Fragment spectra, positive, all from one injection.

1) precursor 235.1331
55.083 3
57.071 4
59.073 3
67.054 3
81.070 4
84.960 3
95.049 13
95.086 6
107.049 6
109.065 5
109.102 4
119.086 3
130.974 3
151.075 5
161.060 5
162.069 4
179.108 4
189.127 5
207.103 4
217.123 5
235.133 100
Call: The ion is C14H19O3+. Estimated probability 0.99. Retention 332 s.
Peak assignments: 57.071 C4H9+; 67.054 C5H7+; 81.070 C6H9+; 95.049 C6H7O+; 95.086 C7H11+; 107.049 C7H7O+; 109.065 C7H9O+; 109.102 C8H13+; 119.086 C9H11+; 151.075 C9H11O2+ (C5H8O lost); 161.060 C10H9O2+ (C4H10O lost); 162.069 C10H10O2+•; 179.108 C11H15O2+ (C3H4O lost); 189.127 C13H17O+ (CH2O2 lost); 207.103 C12H15O3+ (C2H4 lost); 217.123 C14H17O2+ (H2O lost); 235.133 C14H19O3+ precursor

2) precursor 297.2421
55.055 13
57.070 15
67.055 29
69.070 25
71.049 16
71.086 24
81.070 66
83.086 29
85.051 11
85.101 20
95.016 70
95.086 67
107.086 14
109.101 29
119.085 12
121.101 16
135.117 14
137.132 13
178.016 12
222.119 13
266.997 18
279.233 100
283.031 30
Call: The ion is C18H33O3+. Estimated probability 1.00. Retention 334 s.
Peak assignments: 55.055 C4H7+; 57.070 C4H9+; 67.055 C5H7+; 69.070 C5H9+; 71.049 C4H7O+; 71.086 C5H11+; 81.070 C6H9+; 83.086 C6H11+; 85.101 C6H13+; 95.086 C7H11+; 107.086 C8H11+; 109.101 C8H13+; 119.085 C9H11+; 121.101 C9H13+; 135.117 C10H15+; 137.132 C10H17+; 279.233 C18H31O2+ (H2O lost)

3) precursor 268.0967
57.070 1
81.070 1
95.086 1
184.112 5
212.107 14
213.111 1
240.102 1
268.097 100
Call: The ion is C16H14NO3+. Estimated probability 0.99. Retention 335 s.
Peak assignments: 81.070 C6H9+; 184.112 C13H14N+ (C3O3 lost); 212.107 C14H14NO+ (C2O2 lost); 240.102 C15H14NO2+ (CO lost); 268.097 C16H14NO3+ precursor

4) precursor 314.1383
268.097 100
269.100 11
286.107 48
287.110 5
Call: Coumarin 314, CCOC(=O)c1cc2cc3c4c(c2oc1=O)CCCN4CCC3; C18H19NO4, [M+H]+. No standard was run. Estimated probability 0.94. Retention 336 s.
Peak assignments: 268.097 C16H14NO3+ (C2H6O lost); 286.107 C16H16NO4+ (C2H4 lost)
Possible structures for C18H19NO4 [M+H]+ (probability): Coumarin 314, CCOC(=O)c1cc2cc3c4c(c2oc1=O)CCCN4CCC3: 0.94; none of these: 0.06

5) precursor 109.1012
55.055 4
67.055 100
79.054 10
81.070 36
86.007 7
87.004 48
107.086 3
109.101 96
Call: The ion is C8H13+. May be an in-source fragment. Estimated probability 1.00. Retention 337 s.
Peak assignments: 67.055 C5H7+ (C3H6 lost); 79.054 C6H7+ (C2H6 lost); 81.070 C6H9+ (C2H4 lost); 109.101 C8H13+ precursor

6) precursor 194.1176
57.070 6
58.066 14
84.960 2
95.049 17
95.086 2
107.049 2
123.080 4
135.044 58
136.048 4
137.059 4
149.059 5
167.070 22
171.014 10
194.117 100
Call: The ion is C11H16NO2+. Estimated probability 0.97. Retention 342 s.
Peak assignments: 57.070 C4H9+; 58.066 C3H8N+; 95.049 C6H7O+ (C5H9NO lost); 95.086 C7H11+ (C4H5NO2 lost); 123.080 C8H11O+ (C3H5NO lost); 135.044 C8H7O2+ (C3H9N lost); 137.059 C8H9O2+ (C3H7N lost); 149.059 C9H9O2+ (C2H7N lost); 194.117 C11H16NO2+ precursor

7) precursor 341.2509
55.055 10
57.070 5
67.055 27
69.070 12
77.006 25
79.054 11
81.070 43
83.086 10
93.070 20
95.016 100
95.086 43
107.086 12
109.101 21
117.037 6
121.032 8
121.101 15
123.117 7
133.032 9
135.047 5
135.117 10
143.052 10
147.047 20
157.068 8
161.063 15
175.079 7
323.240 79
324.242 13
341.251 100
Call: The ion is best explained as C20H37O2S+. Retention 347 s.
Peak assignments: 55.055 C4H7+; 57.070 C4H9+; 67.055 C5H7+; 69.070 C5H9+; 77.006 C2H5OS+; 79.054 C6H7+; 81.070 C6H9+; 83.086 C6H11+; 93.070 C7H9+; 95.016 C2H7O2S+; 95.086 C7H11+; 107.086 C8H11+; 109.101 C8H13+; 117.037 C5H9OS+; 121.032 C4H9O2S+; 121.101 C9H13+; 123.117 C9H15+; 133.032 C5H9O2S+; 135.047 C5H11O2S+; 135.117 C10H15+; 143.052 C7H11OS+; 147.047 C6H11O2S+; 157.068 C8H13OS+; 161.063 C7H13O2S+; 175.079 C8H15O2S+; 323.240 C20H35OS+ (H2O lost); 341.251 C20H37O2S+ precursor

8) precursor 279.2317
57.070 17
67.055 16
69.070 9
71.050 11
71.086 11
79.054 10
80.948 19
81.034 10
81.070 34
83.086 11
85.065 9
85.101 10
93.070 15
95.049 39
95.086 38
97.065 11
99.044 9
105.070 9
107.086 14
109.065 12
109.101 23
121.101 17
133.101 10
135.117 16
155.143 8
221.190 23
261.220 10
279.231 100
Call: The ion is C18H31O2+. Estimated probability 0.99. Retention 356 s.
Peak assignments: 57.070 C4H9+; 67.055 C5H7+; 69.070 C5H9+; 71.050 C4H7O+; 71.086 C5H11+; 79.054 C6H7+; 81.034 C5H5O+; 81.070 C6H9+; 83.086 C6H11+; 85.065 C5H9O+; 85.101 C6H13+; 93.070 C7H9+; 95.049 C6H7O+; 95.086 C7H11+; 97.065 C6H9O+; 99.044 C5H7O2+; 105.070 C8H9+; 107.086 C8H11+; 109.065 C7H9O+; 109.101 C8H13+; 121.101 C9H13+; 133.101 C10H13+; 135.117 C10H15+; 155.143 C10H19O+; 221.190 C15H25O+ (C3H6O lost); 261.220 C18H29O+ (H2O lost); 279.231 C18H31O2+ precursor

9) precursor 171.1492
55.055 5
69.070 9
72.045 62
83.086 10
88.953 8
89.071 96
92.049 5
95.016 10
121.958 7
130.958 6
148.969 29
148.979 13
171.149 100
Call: Likely formula C9H18N2O ([M+H]+, ion C9H19N2O+). Estimated probability 0.91. Retention 360 s.
Peak assignments: 55.055 C4H7+; 69.070 C5H9+; 72.045 C3H6NO+ (C6H13N lost); 83.086 C6H11+ (C3H8N2O lost); 89.071 C3H9N2O+ (C6H10 lost); 92.049 C6H6N+ (C3H13NO lost); 171.149 C9H19N2O+ precursor
Possible structures for C9H18N2O [M+H]+ (probability): 3-Cyclohexyl-1,1-dimethylurea, CN(C)C(=O)NC1CCCCC1: 0.30; none of these: 0.70

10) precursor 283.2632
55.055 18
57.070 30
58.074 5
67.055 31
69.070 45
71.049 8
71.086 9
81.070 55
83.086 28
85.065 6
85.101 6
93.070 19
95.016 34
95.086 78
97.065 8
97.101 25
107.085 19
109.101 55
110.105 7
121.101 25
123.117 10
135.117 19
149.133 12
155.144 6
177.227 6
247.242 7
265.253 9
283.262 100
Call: Likely formula C18H34O2 ([M+H]+, ion C18H35O2+). Estimated probability 0.79. Retention 362 s.
Peak assignments: 55.055 C4H7+; 57.070 C4H9+; 67.055 C5H7+; 69.070 C5H9+; 71.049 C4H7O+; 71.086 C5H11+; 81.070 C6H9+; 83.086 C6H11+; 85.065 C5H9O+; 85.101 C6H13+; 93.070 C7H9+; 95.086 C7H11+; 97.065 C6H9O+; 97.101 C7H13+; 107.085 C8H11+; 109.101 C8H13+; 121.101 C9H13+; 123.117 C9H15+; 135.117 C10H15+; 149.133 C11H17+; 155.144 C10H19O+; 247.242 C18H31+ (2 H2O lost); 265.253 C18H33O+ (H2O lost); 283.262 C18H35O2+ precursor

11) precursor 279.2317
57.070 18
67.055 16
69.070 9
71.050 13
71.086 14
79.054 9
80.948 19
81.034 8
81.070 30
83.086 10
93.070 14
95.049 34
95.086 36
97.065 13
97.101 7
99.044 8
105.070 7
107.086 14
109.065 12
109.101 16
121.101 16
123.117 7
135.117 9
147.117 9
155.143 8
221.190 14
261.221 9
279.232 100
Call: The ion is C18H31O2+. Estimated probability 1.00. Retention 367 s.
Peak assignments: 57.070 C4H9+; 67.055 C5H7+; 69.070 C5H9+; 71.050 C4H7O+; 71.086 C5H11+; 79.054 C6H7+; 81.034 C5H5O+; 81.070 C6H9+; 83.086 C6H11+; 93.070 C7H9+; 95.049 C6H7O+; 95.086 C7H11+; 97.065 C6H9O+; 97.101 C7H13+; 99.044 C5H7O2+; 105.070 C8H9+; 107.086 C8H11+; 109.065 C7H9O+; 109.101 C8H13+; 121.101 C9H13+; 123.117 C9H15+; 135.117 C10H15+; 147.117 C11H15+; 155.143 C10H19O+; 221.190 C15H25O+ (C3H6O lost); 261.221 C18H29O+ (H2O lost); 279.232 C18H31O2+ precursor

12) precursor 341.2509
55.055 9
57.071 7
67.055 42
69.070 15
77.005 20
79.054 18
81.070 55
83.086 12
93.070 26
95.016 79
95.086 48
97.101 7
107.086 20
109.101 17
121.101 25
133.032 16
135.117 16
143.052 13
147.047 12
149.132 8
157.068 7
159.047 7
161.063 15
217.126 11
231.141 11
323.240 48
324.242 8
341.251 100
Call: Precursor ion composition C20H37O2S+; no structure assigned. Retention 368 s.
Peak assignments: 55.055 C4H7+; 57.071 C4H9+; 67.055 C5H7+; 69.070 C5H9+; 77.005 C2H5OS+; 79.054 C6H7+; 81.070 C6H9+; 83.086 C6H11+; 93.070 C7H9+; 95.016 C2H7O2S+; 95.086 C7H11+; 97.101 C7H13+; 107.086 C8H11+; 109.101 C8H13+; 121.101 C9H13+; 133.032 C5H9O2S+; 135.117 C10H15+; 143.052 C7H11OS+; 147.047 C6H11O2S+; 149.132 C11H17+; 157.068 C8H13OS+; 159.047 C7H11O2S+; 161.063 C7H13O2S+; 217.126 C11H21O2S+; 231.141 C12H23O2S+; 323.240 C20H35OS+ (H2O lost); 341.251 C20H37O2S+ precursor

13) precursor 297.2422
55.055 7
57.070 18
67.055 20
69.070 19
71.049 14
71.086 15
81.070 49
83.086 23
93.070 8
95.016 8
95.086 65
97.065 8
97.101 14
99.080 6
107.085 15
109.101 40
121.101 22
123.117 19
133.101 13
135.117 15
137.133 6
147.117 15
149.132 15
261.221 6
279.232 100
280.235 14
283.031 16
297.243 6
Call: The ion is C18H33O3+. Estimated probability 1.00. Retention 369 s.
Peak assignments: 55.055 C4H7+; 57.070 C4H9+; 67.055 C5H7+; 69.070 C5H9+; 71.049 C4H7O+; 71.086 C5H11+; 81.070 C6H9+; 83.086 C6H11+; 93.070 C7H9+; 95.086 C7H11+; 97.065 C6H9O+; 97.101 C7H13+; 99.080 C6H11O+; 107.085 C8H11+; 109.101 C8H13+; 121.101 C9H13+; 123.117 C9H15+; 133.101 C10H13+; 135.117 C10H15+; 137.133 C10H17+; 147.117 C11H15+; 149.132 C11H17+; 261.221 C18H29O+ (2 H2O lost); 279.232 C18H31O2+ (H2O lost); 297.243 C18H33O3+ precursor

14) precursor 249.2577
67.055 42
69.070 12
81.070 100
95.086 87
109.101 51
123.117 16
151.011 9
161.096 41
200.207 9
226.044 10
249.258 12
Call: The ion is C18H33+. Estimated probability 1.00. Retention 376 s.
Peak assignments: 67.055 C5H7+; 69.070 C5H9+; 81.070 C6H9+; 95.086 C7H11+; 109.101 C8H13+; 123.117 C9H15+; 249.258 C18H33+ precursor

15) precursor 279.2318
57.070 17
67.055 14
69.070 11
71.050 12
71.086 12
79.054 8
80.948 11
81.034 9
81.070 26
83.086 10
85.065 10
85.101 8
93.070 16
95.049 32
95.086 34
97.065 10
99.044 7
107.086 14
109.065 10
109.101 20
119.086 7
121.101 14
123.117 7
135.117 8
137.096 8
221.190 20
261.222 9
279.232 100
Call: The ion is C18H31O2+. Estimated probability 1.00. Retention 377 s.
Peak assignments: 57.070 C4H9+; 67.055 C5H7+; 69.070 C5H9+; 71.050 C4H7O+; 71.086 C5H11+; 79.054 C6H7+; 81.034 C5H5O+; 81.070 C6H9+; 83.086 C6H11+; 85.065 C5H9O+; 85.101 C6H13+; 93.070 C7H9+; 95.049 C6H7O+; 95.086 C7H11+; 97.065 C6H9O+; 99.044 C5H7O2+; 107.086 C8H11+; 109.065 C7H9O+; 109.101 C8H13+; 119.086 C9H11+; 121.101 C9H13+; 123.117 C9H15+; 135.117 C10H15+; 137.096 C9H13O+; 221.190 C15H25O+ (C3H6O lost); 261.222 C18H29O+ (H2O lost); 279.232 C18H31O2+ precursor

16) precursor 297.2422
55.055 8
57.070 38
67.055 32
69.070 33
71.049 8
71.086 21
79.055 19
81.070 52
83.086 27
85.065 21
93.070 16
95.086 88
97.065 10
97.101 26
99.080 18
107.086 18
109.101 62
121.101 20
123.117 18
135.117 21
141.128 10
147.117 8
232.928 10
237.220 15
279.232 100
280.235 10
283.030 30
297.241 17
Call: The ion is C18H33O3+. Estimated probability 1.00. Retention 380 s.
Peak assignments: 55.055 C4H7+; 57.070 C4H9+; 67.055 C5H7+; 69.070 C5H9+; 71.049 C4H7O+; 71.086 C5H11+; 79.055 C6H7+; 81.070 C6H9+; 83.086 C6H11+; 85.065 C5H9O+; 93.070 C7H9+; 95.086 C7H11+; 97.065 C6H9O+; 97.101 C7H13+; 99.080 C6H11O+; 107.086 C8H11+; 109.101 C8H13+; 121.101 C9H13+; 123.117 C9H15+; 135.117 C10H15+; 141.128 C9H17O+; 147.117 C11H15+; 279.232 C18H31O2+ (H2O lost); 297.241 C18H33O3+ precursor

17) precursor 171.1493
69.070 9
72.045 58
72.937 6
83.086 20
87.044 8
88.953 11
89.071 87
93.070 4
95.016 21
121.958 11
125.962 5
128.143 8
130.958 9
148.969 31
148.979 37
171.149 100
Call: Likely formula C9H18N2O ([M+H]+, ion C9H19N2O+). Estimated probability 0.92. Retention 385 s.
Peak assignments: 69.070 C5H9+; 72.045 C3H6NO+ (C6H13N lost); 83.086 C6H11+ (C3H8N2O lost); 89.071 C3H9N2O+ (C6H10 lost); 93.070 C7H9+ (C2H10N2O lost); 128.143 C8H18N+ (HNCO lost); 171.149 C9H19N2O+ precursor
Possible structures for C9H18N2O [M+H]+ (probability): 3-Cyclohexyl-1,1-dimethylurea, CN(C)C(=O)NC1CCCCC1: 0.30; none of these: 0.70

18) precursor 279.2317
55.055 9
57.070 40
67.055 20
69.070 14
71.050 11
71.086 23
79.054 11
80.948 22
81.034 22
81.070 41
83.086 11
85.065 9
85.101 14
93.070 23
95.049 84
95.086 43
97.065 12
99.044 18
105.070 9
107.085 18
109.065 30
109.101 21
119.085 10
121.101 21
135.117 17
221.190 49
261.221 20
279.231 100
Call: The ion is C18H31O2+. Estimated probability 1.00. Retention 387 s.
Peak assignments: 55.055 C4H7+; 57.070 C4H9+; 67.055 C5H7+; 69.070 C5H9+; 71.050 C4H7O+; 71.086 C5H11+; 79.054 C6H7+; 81.034 C5H5O+; 81.070 C6H9+; 83.086 C6H11+; 85.065 C5H9O+; 85.101 C6H13+; 93.070 C7H9+; 95.049 C6H7O+; 95.086 C7H11+; 97.065 C6H9O+; 99.044 C5H7O2+; 105.070 C8H9+; 107.085 C8H11+; 109.065 C7H9O+; 109.101 C8H13+; 119.085 C9H11+; 121.101 C9H13+; 135.117 C10H15+; 221.190 C15H25O+ (C3H6O lost); 261.221 C18H29O+ (H2O lost); 279.231 C18H31O2+ precursor

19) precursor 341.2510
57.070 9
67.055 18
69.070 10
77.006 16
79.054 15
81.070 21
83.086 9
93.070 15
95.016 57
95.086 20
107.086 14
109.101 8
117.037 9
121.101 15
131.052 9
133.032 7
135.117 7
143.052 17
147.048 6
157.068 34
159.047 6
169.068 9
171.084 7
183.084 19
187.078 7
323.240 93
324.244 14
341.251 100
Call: Precursor ion composition C20H37O2S+; no structure assigned. Retention 390 s.
Peak assignments: 57.070 C4H9+; 67.055 C5H7+; 69.070 C5H9+; 77.006 C2H5OS+; 79.054 C6H7+; 81.070 C6H9+; 83.086 C6H11+; 93.070 C7H9+; 95.016 C2H7O2S+; 95.086 C7H11+; 107.086 C8H11+; 109.101 C8H13+; 117.037 C5H9OS+; 121.101 C9H13+; 131.052 C6H11OS+; 133.032 C5H9O2S+; 135.117 C10H15+; 143.052 C7H11OS+; 147.048 C6H11O2S+; 157.068 C8H13OS+; 159.047 C7H11O2S+; 169.068 C9H13OS+; 171.084 C9H15OS+; 183.084 C10H15OS+; 187.078 C9H15O2S+; 323.240 C20H35OS+ (H2O lost); 341.251 C20H37O2S+ precursor

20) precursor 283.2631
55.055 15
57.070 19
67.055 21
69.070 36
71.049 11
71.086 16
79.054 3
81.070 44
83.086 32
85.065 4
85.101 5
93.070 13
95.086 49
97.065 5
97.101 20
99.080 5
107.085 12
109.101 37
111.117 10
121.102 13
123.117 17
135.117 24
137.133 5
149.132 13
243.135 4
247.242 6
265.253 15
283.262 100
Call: Likely formula C18H34O2 ([M+H]+, ion C18H35O2+). Estimated probability 0.80. Retention 394 s.
Peak assignments: 55.055 C4H7+; 57.070 C4H9+; 67.055 C5H7+; 69.070 C5H9+; 71.049 C4H7O+; 71.086 C5H11+; 79.054 C6H7+; 81.070 C6H9+; 83.086 C6H11+; 85.065 C5H9O+; 85.101 C6H13+; 93.070 C7H9+; 95.086 C7H11+; 97.065 C6H9O+; 97.101 C7H13+; 99.080 C6H11O+; 107.085 C8H11+; 109.101 C8H13+; 111.117 C8H15+; 121.102 C9H13+; 123.117 C9H15+; 135.117 C10H15+; 137.133 C10H17+; 149.132 C11H17+; 247.242 C18H31+ (2 H2O lost); 265.253 C18H33O+ (H2O lost); 283.262 C18H35O2+ precursor

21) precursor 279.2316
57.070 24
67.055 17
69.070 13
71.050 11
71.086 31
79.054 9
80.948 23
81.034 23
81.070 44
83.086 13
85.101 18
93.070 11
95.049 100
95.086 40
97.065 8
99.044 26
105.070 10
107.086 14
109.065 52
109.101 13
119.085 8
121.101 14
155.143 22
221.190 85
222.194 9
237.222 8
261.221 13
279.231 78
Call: The ion is C18H31O2+. Estimated probability 1.00. Retention 397 s.
Peak assignments: 57.070 C4H9+; 67.055 C5H7+; 69.070 C5H9+; 71.050 C4H7O+; 71.086 C5H11+; 79.054 C6H7+; 81.034 C5H5O+; 81.070 C6H9+; 83.086 C6H11+; 85.101 C6H13+; 93.070 C7H9+; 95.049 C6H7O+; 95.086 C7H11+; 97.065 C6H9O+; 99.044 C5H7O2+; 105.070 C8H9+; 107.086 C8H11+; 109.065 C7H9O+; 109.101 C8H13+; 119.085 C9H11+; 121.101 C9H13+; 155.143 C10H19O+; 221.190 C15H25O+ (C3H6O lost); 237.222 C16H29O+ (C2H2O lost); 261.221 C18H29O+ (H2O lost); 279.231 C18H31O2+ precursor

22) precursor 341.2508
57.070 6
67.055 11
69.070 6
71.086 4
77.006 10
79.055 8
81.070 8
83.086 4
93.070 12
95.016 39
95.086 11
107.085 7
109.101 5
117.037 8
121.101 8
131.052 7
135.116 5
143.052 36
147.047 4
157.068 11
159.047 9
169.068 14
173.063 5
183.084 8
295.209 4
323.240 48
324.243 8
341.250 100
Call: The ion is best explained as C20H37O2S+. Retention 401 s.
Peak assignments: 57.070 C4H9+; 67.055 C5H7+; 69.070 C5H9+; 71.086 C5H11+; 77.006 C2H5OS+; 79.055 C6H7+; 81.070 C6H9+; 83.086 C6H11+; 93.070 C7H9+; 95.016 C2H7O2S+; 95.086 C7H11+; 107.085 C8H11+; 109.101 C8H13+; 117.037 C5H9OS+; 121.101 C9H13+; 131.052 C6H11OS+; 135.116 C10H15+; 143.052 C7H11OS+; 147.047 C6H11O2S+; 157.068 C8H13OS+; 159.047 C7H11O2S+; 169.068 C9H13OS+; 173.063 C8H13O2S+; 183.084 C10H15OS+; 295.209 C18H31OS+ (C2H6O lost); 323.240 C20H35OS+ (H2O lost); 341.250 C20H37O2S+ precursor

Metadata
Organism or sample type: Rattus
Mass spectrometer: Q Exactive
Preparation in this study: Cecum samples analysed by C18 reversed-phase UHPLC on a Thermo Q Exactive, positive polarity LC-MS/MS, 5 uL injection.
Run type: standard
Method: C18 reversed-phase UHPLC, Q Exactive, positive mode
Material: standard mix
Study: SEED - Rat Cecum
Keywords: SEED, CMI, rat, cecum
